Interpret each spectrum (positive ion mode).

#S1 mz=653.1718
strong (>30%): 347.0755 [C17H15O8+]
medium (5-30%): 127.0390 [C6H7O3+] 348.0798
weak (<5%): 85.0296 97.0299 99.0447 103.0402 109.0281 145.0500 167.0697 177.0556 187.0595 207.0644 332.0533 345.0966 349.0824
Result: Ion formula C29H33O17+; adduct and structure open. Confidence 1.00. tR 4.2 min.

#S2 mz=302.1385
strong (>30%): 189.0547 [C11H9O3+ (C6H11NO lost)] 243.1004
medium (5-30%): 131.0489 [C9H7O+ (C8H13NO3 lost)] 159.0431 175.0390 [C10H7O3+ (C7H13NO lost)] 187.0396 [C11H7O3+ (C6H13NO lost)] 190.0574 201.0541 [C12H9O3+ (C5H11NO lost)] 244.1042 260.1271
weak (<5%): 132.0511 161.0609 173.0595 [C11H9O2+ (C6H11NO2 lost)] 203.0693 213.0523 215.0684 261.1276 302.1376 [precursor]
Result: Ion formula C17H20NO4+; adduct and structure open. Confidence 1.00. tR 3.9 min.

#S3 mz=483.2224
strong (>30%): 149.0961 [C10H13O+] 217.1579 [C15H21O+]
medium (5-30%): 107.0867 109.0286 [C6H5O2+] 121.1014 [C9H13+] 127.0390 [C6H7O3+] 133.1013 [C10H13+] 135.0809 [C9H11O+] 150.1000 159.0284 [C6H7O5+] 159.1164 [C12H15+] 161.0965 [C11H13O+] 175.1119 [C12H15O+] 175.1486 [C13H19+] 189.1638 [C14H21+] 196.1115 199.1486 [C15H19+] 218.1623
Result: Ion formula C24H35O10+; adduct and structure open. Confidence 0.98. tR 4.1 min.

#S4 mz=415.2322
strong (>30%): 177.1276 [C12H17O+] 235.1688 [C15H23O2+ (C6H12O6 lost)]
medium (5-30%): 85.0296 111.0814 [C7H11O+] 121.1015 [C9H13+] 127.0392 [C6H7O3+] 133.1005 [C10H13+] 145.0495 159.1172 [C12H15+] 165.0919 [C10H13O2+] 178.1306 205.1588 217.1583 [C15H21O+ (C6H14O7 lost)] 236.1729 253.1800 [C15H25O3+ (C6H10O5 lost)]
weak (<5%): 97.0289 [C5H5O2+] 135.0811 [C9H11O+] 147.1176 [C11H15+]
Result: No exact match. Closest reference: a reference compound, CC(=O)CCC1=C(C)C(OC2OC(CO)C(O)C(O)C2O)C(O)CC1(C)C ([M+H]+ 389.2170), shifted by +26.0157 (+C2H2). 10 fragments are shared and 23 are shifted. So [M+H]+ of C21H34O8. Treat the relationship as a lead only. tR 3.7 min.

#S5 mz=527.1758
strong (>30%): 189.0543 [C11H9O3+] 243.1012 [C15H15O3+] 261.1116 [C15H17O4+]
medium (5-30%): 190.0578 244.1044 262.1151
weak (<5%): 131.0494 177.0547 187.0391 191.0614 201.0538 217.0863 263.1175 279.1219
Result: Ion formula C24H31O13+; adduct and structure open. Confidence 0.99. tR 4.2 min.

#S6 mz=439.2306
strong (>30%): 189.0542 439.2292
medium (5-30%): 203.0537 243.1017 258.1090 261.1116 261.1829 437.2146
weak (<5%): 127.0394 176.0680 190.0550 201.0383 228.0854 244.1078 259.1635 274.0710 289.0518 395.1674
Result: No confident match or formula. tR 4.1 min.

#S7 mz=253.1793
strong (>30%): 107.0492 [C7H7O+ (C8H18O2 lost)] 111.0812 [C7H11O+ (C8H14O2 lost)] 159.1168 [C12H15+ (C3H10O3 lost)] 165.0916 [C10H13O2+ (C5H12O lost)] 177.1280 [C12H17O+ (C3H8O2 lost)] 189.1279 [C13H17O+ (C2H8O2 lost)] 235.1703 [C15H23O2+ (H2O lost)]
medium (5-30%): 105.0696 [C8H9+ (C7H16O3 lost)] 107.0868 119.0859 [C9H11+ (C6H14O3 lost)] 133.1013 [C10H13+ (C5H12O3 lost)] 135.0804 [C9H11O+ (C6H14O2 lost)] 147.0795 147.1168 [C11H15+ (C4H10O3 lost)] 157.1016 [C12H13+ (C3H12O3 lost)] 175.1102 175.1467 217.1570
Result: Ion formula C15H25O3+; adduct and structure open. Confidence 1.00. Co-elutes with S4, which gives this ion as a fragment: possibly formed in the source. tR 3.7 min.

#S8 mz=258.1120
strong (>30%): 121.0284 [C7H5O2+ (C8H11NO lost)] 121.0648 [C8H9O+ (C7H7NO2 lost)]
medium (5-30%): 91.0564 93.0707 [C7H9+ (C8H7NO3 lost)] 103.0547 [C8H7+ (C7H9NO3 lost)] 105.0450 122.0699 138.0553 [C7H8NO2+ (C8H8O lost)] 175.0964
weak (<5%): 77.0406 98.9769 104.0559 122.0297 138.0964 209.0609
Result: Ion formula C15H16NO3+; adduct and structure open. Confidence 1.00. tR 3.6 min.

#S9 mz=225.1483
strong (>30%): 151.1120 [C10H15O+ (C3H6O2 lost)]
medium (5-30%): 91.0555 98.9763 105.0700 [C8H9+ (C5H12O3 lost)] 107.0866 [C8H11+ (C5H10O3 lost)] 110.9755 116.9886 119.0846 [C9H11+ (C4H10O3 lost)] 121.1000 131.0876 133.1028 134.9971 147.1177 [C11H15+ (C2H6O3 lost)] 149.0959 [C10H13O+ (C3H8O2 lost)] 152.1158 158.9978 177.1278 [C12H17O+ (CH4O2 lost)] 190.0260
Result: Ion formula C13H21O3+; adduct and structure open. Confidence 1.00. tR 3.7 min.
Candidates for C13H20O3 [M+H]+, with the chance of each: Methyl jasmonate, CCC=CCC1C(=O)CCC1CC(=O)OC (26%) | something else (74%)

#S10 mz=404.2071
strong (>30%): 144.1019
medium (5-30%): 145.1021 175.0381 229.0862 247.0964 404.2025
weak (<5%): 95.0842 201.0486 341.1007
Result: Unassigned. tR 4.1 min.

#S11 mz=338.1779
strong (>30%): 217.1584 [C15H21O+ (C3H7NO2S lost)]
medium (5-30%): 111.0269 [C6H7S+] 111.0807 [C7H11O+] 119.0860 [C9H11+] 133.1007 [C10H13+] 137.0956 [C9H13O+] 145.1017 [C11H13+ (C7H15NO3S lost)] 147.0806 [C10H11O+ (C8H17NO2S lost)] 147.1167 [C11H15+ (C7H13NO3S lost)] 157.1010 [C12H13+ (C6H15NO3S lost)] 159.1167 [C12H15+ (C6H13NO3S lost)] 161.0963 [C11H13O+ (C7H15NO2S lost)] 175.1121 [C12H15O+ (C6H13NO2S lost)] 175.1479 [C13H19+ (C5H9NO3S lost)] 177.1272 [C12H17O+ (C6H11NO2S lost)] 215.1424 [C15H19O+ (C3H9NO2S lost)] 218.1619 249.1304 [C15H21OS+ (C3H7NO2 lost)]
Result: Ion formula C18H28NO3S+; adduct and structure open. Confidence 0.98. tR 3.6 min.

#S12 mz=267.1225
strong (>30%): 135.0440 [C8H7O2+ (C6H12O3 lost)] 147.0444 [C9H7O2+ (C5H12O3 lost)] 189.0908 [C12H13O2+ (C2H6O3 lost)] 207.1016 [C12H15O3+ (C2H4O2 lost)]
medium (5-30%): 147.0801 [C10H11O+ (C4H8O4 lost)] 149.0596 [C9H9O2+ (C5H10O3 lost)] 161.0597 [C10H9O2+ (C4H10O3 lost)] 161.0954 [C11H13O+ (C3H6O4 lost)] 177.0552 [C10H9O3+ (C4H10O2 lost)] 189.0545 [C11H9O3+ (C3H10O2 lost)] 190.0947
weak (<5%): 123.0440 [C7H7O2+ (C7H12O3 lost)] 136.0471 148.0477 171.0792 174.0668 208.1057 249.1141
Result: C14H19O5+; most likely C14H18O5 as [M+H]+. No structure assigned. Likely class: Coumarans. Confidence 0.98. tR 3.7 min.
Candidates for C14H18O5 [M+H]+, with the chance of each: CC(C)(O)C1Cc2c(ccc(CCC(=O)O)c2O)O1 (33%) | CC1(C)Oc2cc(O)c(CCC(=O)O)cc2CC1O (8%) | CC(C)(O)C1Cc2ccc(CCC(=O)O)c(O)c2O1 (5%) | CC(C)(O)C1Cc2cc(CCC(=O)O)c(O)cc2O1 (in silico) (4%) | something else (50%)

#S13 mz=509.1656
strong (>30%): 189.0543 [C11H9O3+] 261.1111
medium (5-30%): 190.0583 243.1013 [C15H15O3+] 262.1151 347.0747
weak (<5%): 131.0498 173.0594 175.0372 177.0545 187.0389 191.0621 201.0554 217.0850 244.1042 279.1218 348.0782 359.0784
Result: Ion formula C24H29O12+; adduct and structure open. Confidence 0.98. tR 4.2 min.

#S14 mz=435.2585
strong (>30%): 133.1012 [C10H13+] 145.1011 [C11H13+] 201.1637 [C15H21+] 219.1729 227.0933 235.1687 [C15H23O2+] 236.0990
medium (5-30%): 105.0707 [C8H9+] 107.0873 121.1011 [C9H13+] 135.1165 [C10H15+] 147.1170 [C11H15+] 151.1113 [C10H15O+] 159.1164 [C12H15+] 161.1317 [C12H17+] 177.1274 [C12H17O+] 237.1860 [C15H25O2+ (C6H14O7 lost)] 351.1461
Result: C21H39O9+; most likely C21H38O9 as [M+H]+. No structure assigned. Confidence 0.95. tR 3.7 min.

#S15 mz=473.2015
strong (>30%): 95.0863 [C7H11+] 123.0806 [C8H11O+] 149.0959 [C10H13O+] 207.1375 [C13H19O2+]
medium (5-30%): 113.0604 [C6H9O2+] 119.0862 [C9H11+] 121.1009 [C9H13+] 127.0390 [C6H7O3+] 135.1173 [C10H15+] 147.1148 161.1329 [C12H17+] 163.1108 [C11H15O+] 165.1273 [C11H17O+] 189.1271 [C13H17O+] 203.1065 [C13H15O2+] 208.1424 225.1480 [C13H21O3+] 263.1284 [C15H19O4+]
Result: C22H33O11+; most likely C22H32O11 as [M+H]+. No structure assigned. Confidence 0.91. tR 3.7 min.

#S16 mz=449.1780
strong (>30%): 287.1248 [C15H20NaO4+ (C6H10O5 lost)] 449.1769 [precursor]
medium (5-30%): 288.0861 288.1279
weak (<5%): 95.0850 119.0858 123.1159 127.0416 137.0951 145.1011 165.0895 185.0417 223.1685 251.1634 287.0576 288.0504 289.0844 290.0674
Result: C21H30NaO9+; most likely C21H30O9 as [M+Na]+. No structure assigned. Confidence 0.91. tR 3.8 min.

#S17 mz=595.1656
strong (>30%): 313.0703 [C17H13O6+] 343.0806 [C18H15O7+] 367.0812 [C20H15O7+] 427.1025 [C22H19O9+ (C5H12O6 lost)]
medium (5-30%): 273.0755 [C15H13O5+] 314.0735 344.0843 353.1014 [C20H17O6+] 368.0844 379.0810 391.0802 397.0913 [C21H17O8+ (C6H14O7 lost)] 409.0916 410.0958 428.1058 445.1131 [C22H21O10+ (C5H10O5 lost)] 446.1166 463.1232 [C22H23O11+ (C5H8O4 lost)]
Result: Ion formula C27H31O15+; adduct and structure open. Likely class: Flavonoids. Confidence 1.00. tR 3.8 min.

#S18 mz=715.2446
strong (>30%): 247.0961 [C14H15O4+]
medium (5-30%): 127.0391 [C6H7O3+] 145.0495 [C6H9O4+] 229.0850 248.0992 271.0806 [C12H15O7+]
weak (<5%): 103.0398 109.0289 163.0609 175.0383 187.0594 205.0714 249.1024 253.0704 289.0919 397.1128 415.1234 433.1357
Result: C32H43O18+; most likely C32H42O18 as [M+H]+. No structure assigned. Confidence 0.96. tR 4.1 min.

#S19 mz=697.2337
strong (>30%): 247.0961 [C14H15O4+]
medium (5-30%): 127.0394 [C6H7O3+] 145.0502 [C6H9O4+] 207.0651 [C11H11O4+] 229.0831 248.0990 391.1021 [C19H19O9+]
weak (<5%): 97.0292 109.0288 169.0489 175.0375 187.0412 187.0596 205.0670 253.0682 271.0797 289.0902 415.1216
Result: C32H41O17+; most likely C32H40O17 as [M+H]+. No structure assigned. Confidence 0.93. tR 4.1 min.

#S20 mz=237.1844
strong (>30%): 107.0495 [C7H7O+ (C8H18O lost)] 177.1275 [C12H17O+ (C3H8O lost)]
medium (5-30%): 79.0553 81.0715 105.0700 [C8H9+ (C7H16O2 lost)] 107.0859 [C8H11+ (C7H14O2 lost)] 111.0813 [C7H11O+ (C8H14O lost)] 119.0859 [C9H11+ (C6H14O2 lost)] 121.0652 [C8H9O+ (C7H16O lost)] 131.0867 133.1013 [C10H13+ (C5H12O2 lost)] 135.0808 [C9H11O+ (C6H14O lost)] 145.1005 147.0806 165.0896 178.1315 189.1273 [C13H17O+ (C2H8O lost)] 235.1701
Result: C15H25O2+; most likely C15H24O2 as [M+H]+. No structure assigned. Confidence 0.98. tR 3.7 min.

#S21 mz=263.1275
strong (>30%): 161.0601 [C10H9O2+ (C5H10O2 lost)] 203.1066 [C13H15O2+ (C2H4O2 lost)]
medium (5-30%): 143.0855 [C11H11+ (C4H8O4 lost)] 147.0438 [C9H7O2+ (C6H12O2 lost)] 149.0600 [C9H9O2+ (C6H10O2 lost)] 171.0806 [C12H11O+ (C3H8O3 lost)] 188.0826 204.1099 206.0575
weak (<5%): 119.0495 128.0625 162.0630 163.0749 173.0604 [C11H9O2+ (C4H10O2 lost)] 175.0754 175.1131 185.0960 219.1019
Result: Ion formula C15H19O4+; adduct and structure open. Confidence 1.00. tR 3.7 min.

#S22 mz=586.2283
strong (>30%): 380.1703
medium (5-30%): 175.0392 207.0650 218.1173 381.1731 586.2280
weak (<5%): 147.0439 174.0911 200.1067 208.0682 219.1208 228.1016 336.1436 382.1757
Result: Unknown. tR 4.0 min.

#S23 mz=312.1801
strong (>30%): 137.1324 [C10H17+ (C6H9NO5 lost)] 140.0341 [C6H6NO3+ (C10H20O2 lost)] 312.1800 [precursor]
medium (5-30%): 81.0716 95.0865 [C7H11+] 114.0191 [C4H4NO3+ (C12H22O2 lost)] 128.0344 [C5H6NO3+ (C11H20O2 lost)] 138.1352 158.0451 [C6H8NO4+ (C10H18O lost)] 164.1428 [C11H18N+ (C5H8O5 lost)] 176.0559 [C6H10NO5+ (C10H16 lost)] 188.0554 [C7H10NO5+ (C9H16 lost)] 238.1440 [C13H20NO3+ (C3H6O2 lost)] 284.1862 [C15H26NO4+ (CO lost)]
weak (<5%): 220.1329 [C13H18NO2+ (C3H8O3 lost)] 224.1643 [C13H22NO2+ (C3H4O3 lost)] 252.1576 256.1183 [C12H18NO5+ (C4H8 lost)]
Result: C16H26NO5+; most likely C16H25NO5 as [M+H]+. No structure assigned. Confidence 0.76. tR 4.1 min.

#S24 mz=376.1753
strong (>30%): 116.0711 [C5H10NO2+] 189.0544 [C11H9O3+ (C9H17NO3 lost)]
medium (5-30%): 70.0667 131.0492 [C9H7O+] 190.0584 203.0701 [C12H11O3+ (C8H15NO3 lost)] 243.1016 [C15H15O3+ (C5H11NO3 lost)] 376.1755 [precursor]
weak (<5%): 117.0732 118.0865 159.0450 [C10H7O2+] 161.0612 175.0391 177.0537 187.0397 201.0548 244.1029 261.1122 [C15H17O4+ (C5H9NO2 lost)]
Result: C20H26NO6+; most likely C20H25NO6 as [M+H]+. No structure assigned. Confidence 0.97. tR 4.0 min.

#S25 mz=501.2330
strong (>30%): 177.1272 [C12H17O+] 235.1690 [C15H23O2+]
medium (5-30%): 127.0393 [C6H7O3+] 145.0492 [C6H9O4+] 178.1308 217.1588 [C15H21O+] 236.1723 253.1795 [C15H25O3+]
weak (<5%): 85.0294 97.0293 107.0500 111.0803 137.0967 161.1325 205.1578 231.0500 [C9H11O7+] 233.1529 254.1830
Result: Ion formula C24H37O11+; adduct and structure open. Confidence 0.97. tR 3.9 min.

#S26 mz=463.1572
strong (>30%): 283.0937 [C15H16NaO4+ (C6H12O6 lost)] 463.1576 [precursor]
medium (5-30%): 284.0977 301.1041 [C15H18NaO5+ (C6H10O5 lost)]
weak (<5%): 189.0548 [C11H9O3+] 190.0576 191.0615 203.0528 240.0649 243.1019 [C15H15O3+] 249.0700 261.1115 262.1159 263.1169 280.0864 285.1007 289.0921 302.1076
Result: C21H28NaO10+; most likely C21H28O10 as [M+Na]+. No structure assigned. Confidence 0.95. tR 4.1 min.
Candidates for C21H28O10 [M+Na]+, with the chance of each: COc1ccc2ccc(=O)oc2c1CC(O)C(C)(C)OC1OC(CO)C(O)C(O)C1O (18%) | something else (82%)

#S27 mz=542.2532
strong (>30%): 177.0546 [C10H9O3+] 217.1584 [C15H21O+] 249.1301 [C15H21OS+] 378.1738 [C20H28NO4S+ (C5H12N2O4 lost)] 395.1992 [C20H31N2O4S+ (C5H9NO4 lost)] 449.2095 [C23H33N2O5S+ (C2H7NO3 lost)] 524.2419 [C25H38N3O7S+ (H2O lost)]
medium (5-30%): 130.0499 [C5H8NO3+] 160.0762 [C10H10NO+] 179.0482 [C5H11N2O3S+] 215.1436 [C15H19O+] 218.1616 292.1720 [C17H26NOS+] 336.1223 [C12H22N3O6S+] 377.1889 [C20H29N2O3S+ (C5H11NO5 lost)] 450.2131 525.2454 542.2505 [precursor]
Result: C25H40N3O8S+; most likely C25H39N3O8S as [M+H]+. No structure assigned. Likely class: Carboxylic acids and derivatives. Confidence 0.92. tR 3.8 min.

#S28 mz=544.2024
strong (>30%): 189.0544 [C11H9O3+] 243.1014 [C15H15O3+] 261.1118 [C15H17O4+]
medium (5-30%): 190.0581 244.1043 262.1151 279.1227 [C15H19O5+] 283.0938 301.1038 463.1573 505.1679
weak (<5%): 131.0486 177.0554 187.0387 201.0562 217.0863 263.1172 359.0814
Result: C24H34NO13+; most likely C24H30O13 as [M+NH4]+. No structure assigned. Confidence 1.00. tR 4.2 min.

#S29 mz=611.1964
strong (>30%): 301.0703 [C16H13O6+] 303.0858 [C16H15O6+]
medium (5-30%): 153.0181 [C7H5O4+] 177.0544 [C10H9O3+] 195.0284 [C9H7O5+] 302.0735 304.0891
weak (<5%): 85.0292 [C4H5O2+] 129.0546 [C6H9O3+] 151.0750 [C9H11O2+] 171.0289 [C7H7O5+] 179.0332 [C9H7O4+] 219.0289 [C11H7O5+] 263.0544 [C13H11O6+] 305.0912 315.0859 345.0967 [C18H17O7+] 369.0959 [C20H17O7+]
Result: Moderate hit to Hesperidin, COc1ccc(C2CC(=O)c3c(O)cc(OC4OC(COC5OC(C)C(O)C(O)C5O)C(O)C(O)C4O)cc3O2)cc1O; C28H34O15 as [M+H]+. The formula is firmer than the structure. The spectrum does not separate it from Neohesperidin (COc1ccc(C2CC(=O)c3c(O)cc(OC4OC(CO)C(O)C(O)C4OC4OC(C)C(O)C(O)C4O)cc3O2)cc1O). tR 4.1 min.

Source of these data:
Source given for the study: food metagenome
Acquired on: maXis
Study design: Global FoodOmics survey of fruit and vegetable metabolomes from many different foods, extracted with ethanol and profiled by untargeted LC-MS/MS. Each food item is a separate sample, with blanks and a standard mix as controls.
Preparation in this study: Standard ethanol extraction; C18 reversed-phase UHPLC; Bruker maXis Impact QTOF, positive polarity data-dependent LC-MS/MS.
Material: polluted orange outer skin, washed (unexposed to air)
Method: dilution 5x
Extract: ethanol
Study: GFOP - Food - Plate16 fruit/veg
Accession: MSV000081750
